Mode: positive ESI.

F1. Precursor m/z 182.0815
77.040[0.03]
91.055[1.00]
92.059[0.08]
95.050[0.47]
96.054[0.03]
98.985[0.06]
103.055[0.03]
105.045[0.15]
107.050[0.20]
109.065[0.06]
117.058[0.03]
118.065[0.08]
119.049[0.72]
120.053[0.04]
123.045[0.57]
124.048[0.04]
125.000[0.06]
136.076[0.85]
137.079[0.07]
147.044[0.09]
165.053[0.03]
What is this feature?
Putatively Tyrosine (C9H11NO3, [M+H]+): NC(Cc1ccc(O)cc1)C(=O)O Regioisomers cannot be ruled out by MS2. Belongs to Organic acids and derivatives / Carboxylic acids and derivatives. Retention time: 0.3 min.
Peak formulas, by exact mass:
  147.044 = C9H7O2+ loss of H2O + NH3
  136.076 = C8H10NO+ tyrosine immonium
  123.045 = C7H7O2+ loss of C2H5NO
  119.049 = C8H7O+ loss of CH5NO2
  118.065 = C8H8N+ loss of CH2O2 + H2O
  109.065 = C7H9O+ loss of C2H3NO2
  107.050 = C7H7O+ hydroxybenzyl
  103.055 = C8H7+ loss of CH5NO3
  95.050 = C6H7O+ loss of C3H5NO2
  91.055 = C7H7+ benzyl/tropylium

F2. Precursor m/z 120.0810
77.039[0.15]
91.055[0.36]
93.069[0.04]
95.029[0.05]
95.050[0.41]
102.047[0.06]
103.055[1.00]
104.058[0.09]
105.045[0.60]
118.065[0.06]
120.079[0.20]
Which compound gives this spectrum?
The ion is C8H10N+. Estimated probability 1.00. Retention time: 0.5 min.
Peak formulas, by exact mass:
  103.055 = C8H7+ loss of NH3
  91.055 = C7H7+ loss of CH3N
  77.039 = C6H5+ loss of C2H5N

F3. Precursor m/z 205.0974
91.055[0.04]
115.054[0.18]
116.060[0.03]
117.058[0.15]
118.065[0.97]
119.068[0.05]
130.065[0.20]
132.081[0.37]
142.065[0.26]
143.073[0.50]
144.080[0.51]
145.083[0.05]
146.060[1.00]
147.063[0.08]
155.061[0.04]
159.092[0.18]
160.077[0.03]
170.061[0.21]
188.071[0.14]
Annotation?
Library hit: Tryptophan; C11H12N2O2; [M+H]+; c12ccccc1[nH]cc2CC(N)C(=O)O. A positional isomer or stereoisomer could give the same spectrum. Belongs to Organoheterocyclic compounds > Indoles and derivatives. Retention time: 0.9 min.
Peak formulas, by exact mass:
  188.071 = C11H10NO2+ loss of NH3
  170.061 = C11H8NO+ loss of H2O + NH3
  159.092 = C10H11N2+ tryptophan immonium
  146.060 = C9H8NO+ loss of C2H5NO
  144.080 = C10H10N+ loss of CH3NO2
  143.073 = C10H9N+•
  142.065 = C10H8N+ loss of CH5NO2
  132.081 = C9H10N+ loss of C2H3NO2
  130.065 = C9H8N+ indolylmethyl (quinolinium)
  118.065 = C8H8N+ loss of C3H5NO2
  117.058 = C8H7N+•
  115.054 = C9H7+ loss of C2H6N2O2
  91.055 = C7H7+

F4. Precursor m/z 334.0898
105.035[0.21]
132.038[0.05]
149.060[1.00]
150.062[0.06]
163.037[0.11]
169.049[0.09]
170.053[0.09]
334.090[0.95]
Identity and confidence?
No annotation. Retention time: 1.0 min.

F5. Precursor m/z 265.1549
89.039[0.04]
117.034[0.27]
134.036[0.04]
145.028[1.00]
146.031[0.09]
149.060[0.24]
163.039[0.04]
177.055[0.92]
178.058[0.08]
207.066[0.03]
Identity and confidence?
Neutral formula C14H20N2O3 ([M+H]+); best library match Feruloylputrescine, SMILES C(CN)CCNC(=O)C=Cc1ccc(O)c(OC)c1. Compound class: Phenylpropanoids and polyketides / Cinnamic acids and derivatives. Retention time: 1.0 min.
Peak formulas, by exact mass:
  177.055 = C10H9O3+ feruloyl acylium
  149.060 = C9H9O2+
  145.028 = C9H5O2+
  117.034 = C8H5O+
  89.039 = C7H5+

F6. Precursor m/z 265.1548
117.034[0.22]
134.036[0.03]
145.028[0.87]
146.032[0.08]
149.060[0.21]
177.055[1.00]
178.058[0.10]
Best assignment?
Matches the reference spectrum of Feruloylputrescine. Formula C14H20N2O3, ion [M+H]+, structure COc1cc(C=CC(=O)NCCCCN)ccc1O. Regioisomers cannot be ruled out by MS2. Compound class: Cinnamic acids and derivatives. Retention time: 2.0 min.
Peak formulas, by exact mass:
  177.055 = C10H9O3+ feruloyl acylium
  149.060 = C9H9O2+
  145.028 = C9H5O2+
  117.034 = C8H5O+

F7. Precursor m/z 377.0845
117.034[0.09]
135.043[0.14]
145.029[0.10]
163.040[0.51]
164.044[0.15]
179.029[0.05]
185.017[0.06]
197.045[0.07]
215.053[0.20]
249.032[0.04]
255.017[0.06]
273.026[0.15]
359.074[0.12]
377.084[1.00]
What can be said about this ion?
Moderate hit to Chlorogenic Acid, O=C(C=Cc1ccc(O)c(O)c1)OC1CC(O)(C(=O)O)CC(O)C1O; C16H18O9 as [M+Na]+. The formula is firmer than the structure. Belongs to Organic oxygen compounds > Organooxygen compounds. Retention time: 2.1 min.
Peak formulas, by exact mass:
  377.084 = C16H18NaO9+ (precursor)
  215.053 = C7H12NaO6+
  197.045 = C9H9O5+
  163.040 = C9H7O3+
  145.029 = C9H5O2+
  117.034 = C8H5O+

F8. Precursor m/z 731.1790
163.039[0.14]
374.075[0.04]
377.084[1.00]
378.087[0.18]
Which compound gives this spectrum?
The ion is C32H36NaO18+. Likely class: Organooxygen compounds. Estimated probability 1.00. Retention time: 2.2 min.
Peak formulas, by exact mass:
  377.084 = C16H18NaO9+
  163.039 = C9H7O3+

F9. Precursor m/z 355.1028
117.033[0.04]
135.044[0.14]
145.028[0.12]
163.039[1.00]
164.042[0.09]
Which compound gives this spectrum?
Level 2: Chlorogenic Acid | C16H18O9 | [M+H]+ | O=C(O)C1(O)CC(O)C(O)C(OC(=O)C=Cc2ccc(O)c(O)c2)C1 The isomer Cryptochlorogenic acid (O=C(C=Cc1ccc(O)c(O)c1)OC1C(O)CC(O)(C(=O)O)CC1O) fits about as well. Belongs to Organic oxygen compounds > Organooxygen compounds. Retention time: 2.2 min.
Peak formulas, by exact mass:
  163.039 = C9H7O3+
  145.028 = C9H5O2+
  135.044 = C8H7O2+
  117.033 = C8H5O+

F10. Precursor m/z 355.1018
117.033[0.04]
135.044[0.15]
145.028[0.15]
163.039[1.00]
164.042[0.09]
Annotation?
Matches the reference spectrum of Chlorogenic Acid. Formula C16H18O9, ion [M+H]+, structure O=C(C=Cc1ccc(O)c(O)c1)OC1CC(O)(C(=O)O)CC(O)C1O. Alternative with the same formula: Cryptochlorogenic acid (O=C(C=Cc1ccc(O)c(O)c1)OC1C(O)CC(O)(C(=O)O)CC1O). Compound class: Organic oxygen compounds / Organooxygen compounds. Retention time: 3.1 min.
Peak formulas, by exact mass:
  163.039 = C9H7O3+
  145.028 = C9H5O2+
  135.044 = C8H7O2+
  117.033 = C8H5O+

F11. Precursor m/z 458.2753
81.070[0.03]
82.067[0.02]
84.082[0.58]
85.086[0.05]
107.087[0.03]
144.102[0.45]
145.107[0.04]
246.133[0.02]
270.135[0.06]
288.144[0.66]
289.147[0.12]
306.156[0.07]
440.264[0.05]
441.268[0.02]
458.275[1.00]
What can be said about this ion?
Unknown. Retention time: 4.0 min.

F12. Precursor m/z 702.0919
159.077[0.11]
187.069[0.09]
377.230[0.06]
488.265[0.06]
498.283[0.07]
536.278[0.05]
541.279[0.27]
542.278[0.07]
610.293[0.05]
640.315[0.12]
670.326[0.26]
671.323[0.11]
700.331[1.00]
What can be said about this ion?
Not annotated. Retention time: 6.3 min.

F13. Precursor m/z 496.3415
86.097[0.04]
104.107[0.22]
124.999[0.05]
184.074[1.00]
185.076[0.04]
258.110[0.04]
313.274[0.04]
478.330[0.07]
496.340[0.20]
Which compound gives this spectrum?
Fragments are those of a lysophosphatidylcholine. Mass fits LPC 16:0, C24H50NO7P, as [M+H]+. Retention time: 7.0 min.
Peak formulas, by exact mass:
  496.340 = C24H51NO7P+ (precursor)
  478.330 = C24H49NO6P+ loss of H2O
  258.110 = C8H21NO6P+
  184.074 = C5H15NO4P+
  104.107 = C5H14NO+
  86.097 = C5H12N+

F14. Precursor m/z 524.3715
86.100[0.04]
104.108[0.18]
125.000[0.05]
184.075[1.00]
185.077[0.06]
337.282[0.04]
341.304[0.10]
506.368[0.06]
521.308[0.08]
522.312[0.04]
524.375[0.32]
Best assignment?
Level 3: LPC 18:0 | C26H54NO7P | [M+H]+. Retention time: 7.6 min.
Peak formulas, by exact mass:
  524.375 = C26H55NO7P+ (precursor)
  125.000 = C2H6O4P+

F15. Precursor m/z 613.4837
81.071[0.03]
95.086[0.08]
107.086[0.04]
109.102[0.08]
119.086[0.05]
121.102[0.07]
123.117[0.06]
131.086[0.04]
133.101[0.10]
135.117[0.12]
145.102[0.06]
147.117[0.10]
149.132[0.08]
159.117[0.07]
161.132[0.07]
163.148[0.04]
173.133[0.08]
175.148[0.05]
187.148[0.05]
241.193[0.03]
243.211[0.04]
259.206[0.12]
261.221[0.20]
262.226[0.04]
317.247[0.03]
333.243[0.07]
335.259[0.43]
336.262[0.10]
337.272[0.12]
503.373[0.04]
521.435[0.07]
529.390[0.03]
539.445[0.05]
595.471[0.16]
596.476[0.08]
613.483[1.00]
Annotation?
C39H65O5+; most likely C39H64O5 as [M+H]+. No structure assigned. Likely class: Glycerolipids. Estimated probability 0.95. Retention time: 9.6 min.
Peak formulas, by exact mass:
  613.483 = C39H65O5+ (precursor)
  595.471 = C39H63O4+ loss of H2O
  539.445 = C36H59O3+ loss of C3H6O2
  529.390 = C33H53O5+ loss of C6H12
  521.435 = C36H57O2+ loss of C3H8O3
  503.373 = C31H51O5+
  335.259 = C21H35O3+
  333.243 = C21H33O3+
  317.247 = C21H33O2+
  261.221 = C18H29O+
  259.206 = C18H27O+
  243.211 = C18H27+
  187.148 = C14H19+
  175.148 = C13H19+
  173.133 = C13H17+
  163.148 = C12H19+
  161.132 = C12H17+
  159.117 = C12H15+
  149.132 = C11H17+
  147.117 = C11H15+
  145.102 = C11H13+
  135.117 = C10H15+
  133.101 = C10H13+
  131.086 = C10H11+
  123.117 = C9H15+
  121.102 = C9H13+
  119.086 = C9H11+
  109.102 = C8H13+
  107.086 = C8H11+
  95.086 = C7H11+

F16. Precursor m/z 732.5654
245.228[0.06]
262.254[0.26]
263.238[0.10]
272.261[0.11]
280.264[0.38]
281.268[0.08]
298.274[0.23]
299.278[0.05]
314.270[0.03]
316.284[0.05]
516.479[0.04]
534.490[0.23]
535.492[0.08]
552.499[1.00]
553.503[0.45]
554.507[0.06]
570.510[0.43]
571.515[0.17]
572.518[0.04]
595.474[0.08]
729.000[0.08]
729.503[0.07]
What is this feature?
C40H78NO10+; most likely C40H77NO10 as [M+H]+. No structure assigned. Likely class: Sphingolipids. Estimated probability 0.99. Retention time: 9.7 min.
Peak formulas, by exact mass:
  570.510 = C34H68NO5+
  552.499 = C34H66NO4+
  534.490 = C34H64NO3+
  316.284 = C18H38NO3+
  298.274 = C18H36NO2+
  280.264 = C18H34NO+
  263.238 = C18H31O+
  262.254 = C18H32N+
  245.228 = C18H29+

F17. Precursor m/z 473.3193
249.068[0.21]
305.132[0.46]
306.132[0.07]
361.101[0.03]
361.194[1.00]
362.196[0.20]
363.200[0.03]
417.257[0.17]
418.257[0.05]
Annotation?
C29H46O3P+; most likely C29H45O3P as [M+H]+. No structure assigned. Likely class: Benzene and substituted derivatives. Estimated probability 0.94. Retention time: 9.8 min.
Structure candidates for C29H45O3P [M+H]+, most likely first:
  CC(C)(C)c1ccc(OP(C)(=O)Oc2ccc(C(C)(C)C)cc2C(C)(C)C)c(C(C)(C)C)c1 0.25
  bis(2,4-ditert-butylphenyl) methyl phosphite, COP(Oc1ccc(C(C)(C)C)cc1C(C)(C)C)Oc1ccc(C(C)(C)C)cc1C(C)(C)C 0.14
  Cc1cc(C(C)(C)C)c(OP(O)Oc2ccc(C(C)(C)C)cc2C(C)(C)C)c(C(C)(C)C)c1 0.11
  other 0.50
Peak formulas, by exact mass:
  417.257 = C25H38O3P+ loss of C4H8
  361.194 = C21H30O3P+
  305.132 = C17H22O3P+
  249.068 = C13H14O3P+

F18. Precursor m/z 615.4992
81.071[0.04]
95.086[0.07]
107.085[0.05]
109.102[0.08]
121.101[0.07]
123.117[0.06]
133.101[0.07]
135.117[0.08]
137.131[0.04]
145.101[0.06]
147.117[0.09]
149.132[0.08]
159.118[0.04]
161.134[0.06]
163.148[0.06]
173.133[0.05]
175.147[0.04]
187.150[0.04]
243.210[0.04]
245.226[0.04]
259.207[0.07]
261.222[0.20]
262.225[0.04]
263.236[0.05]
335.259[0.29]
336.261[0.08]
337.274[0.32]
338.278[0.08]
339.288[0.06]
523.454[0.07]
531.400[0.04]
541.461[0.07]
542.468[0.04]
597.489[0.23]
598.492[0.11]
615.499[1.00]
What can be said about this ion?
Tentative composition C39H67O5+. Retention time: 9.9 min.
Peak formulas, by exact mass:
  615.499 = C39H67O5+ (precursor)
  597.489 = C39H65O4+ loss of H2O
  542.468 = C36H62O3+•
  541.461 = C36H61O3+ loss of C3H6O2
  523.454 = C36H59O2+ loss of C3H8O3
  337.274 = C21H37O3+
  335.259 = C21H35O3+
  261.222 = C18H29O+
  259.207 = C18H27O+
  245.226 = C18H29+
  243.210 = C18H27+
  173.133 = C13H17+
  163.148 = C12H19+
  161.134 = C12H17+
  149.132 = C11H17+
  147.117 = C11H15+
  145.101 = C11H13+
  135.117 = C10H15+
  133.101 = C10H13+
  123.117 = C9H15+
  121.101 = C9H13+
  109.102 = C8H13+
  107.085 = C8H11+
  95.086 = C7H11+

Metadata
Source given for the study: food metagenome
Mass spectrometer: maXis
Material: thai pepper
Method: dilution 1x
Title: GFOP - subsets - Qemistree
